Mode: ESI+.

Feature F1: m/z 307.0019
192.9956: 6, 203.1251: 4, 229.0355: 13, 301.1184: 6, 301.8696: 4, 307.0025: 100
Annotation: Sulfachloropyridazine, Nc1ccc(S(=O)(=O)Nc2ccc(Cl)nn2)cc1 or a close isomer (C10H9ClN4O2S, [M+Na]+). Likely class: Benzene and substituted derivatives. This ion alone may not settle the call. Confidence 0.93. Retention time: 2.7 min.

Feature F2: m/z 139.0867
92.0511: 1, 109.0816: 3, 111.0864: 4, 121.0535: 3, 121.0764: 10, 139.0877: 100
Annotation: Likely formula C7H10N2O ([M+H]+, ion C7H11N2O+). Confidence 0.91. Retention time: 3.6 min.
Structure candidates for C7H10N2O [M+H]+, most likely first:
- 2,3,3a,4-tetrahydro-1H-indazol-4-ol, OC1C=CC=C2NNCC21 (0.37)
- (5-cyclopropyl-1H-imidazol-2-yl)methanol, OCc1ncc(C2CC2)[nH]1 (0.12)
- 5,6-diaminobicyclo[2.2.1]hepta-2,4-dien-1-ol, NC1=C2C=CC(O)(C2)C1N (0.05)
- other (0.46)
Annotated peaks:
- 92.0511 = C6H6N+ (CH5NO lost)
- 121.0764 = C7H9N2+ (H2O lost)
- 139.0877 = C7H11N2O+ precursor

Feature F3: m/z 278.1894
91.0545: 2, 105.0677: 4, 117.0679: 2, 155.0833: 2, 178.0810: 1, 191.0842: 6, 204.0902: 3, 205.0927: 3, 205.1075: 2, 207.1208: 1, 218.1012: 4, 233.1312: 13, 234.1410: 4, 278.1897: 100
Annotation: Ion formula C20H24N+; adduct and structure open. Confidence 0.99. Retention time: 4.3 min.
Annotated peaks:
- 91.0545 = C7H7+ (C13H17N lost)
- 117.0679 = C9H9+ (C11H15N lost)
- 191.0842 = C15H11+ (C5H13N lost)
- 233.1312 = C18H17+ (C2H7N lost)
- 278.1897 = C20H24N+ precursor

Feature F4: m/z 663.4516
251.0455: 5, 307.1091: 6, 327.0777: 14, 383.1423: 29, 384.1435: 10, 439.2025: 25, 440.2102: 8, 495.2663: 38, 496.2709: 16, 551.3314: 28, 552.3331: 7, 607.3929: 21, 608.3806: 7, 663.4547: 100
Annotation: Formula C42H63O4P, ion [M+H]+. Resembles Tris(2,4-di-tert-butylphenyl)phosphate (CC(C)(C)c1ccc(OP(=O)(Oc2ccc(C(C)(C)C)cc2C(C)(C)C)Oc2ccc(C(C)(C)C)cc2C(C)(C)C)c(C(C)(C)C)c1) but not peak for peak; possibly an isomer. Belongs to Organic acids and derivatives / Organic phosphoric acids and derivatives. Retention time: 9.0 min.
Annotated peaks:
- 383.1423 = C22H24O4P+
- 439.2025 = C26H32O4P+
- 495.2663 = C30H40O4P+ (C12H24 lost)
- 551.3314 = C34H48O4P+ (C8H16 lost)
- 607.3929 = C38H56O4P+ (C4H8 lost)
- 663.4547 = C42H64O4P+ precursor

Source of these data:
MS platform: maXis
Run type: pooled QC
Title: Staphylococcus healthy skin isolates
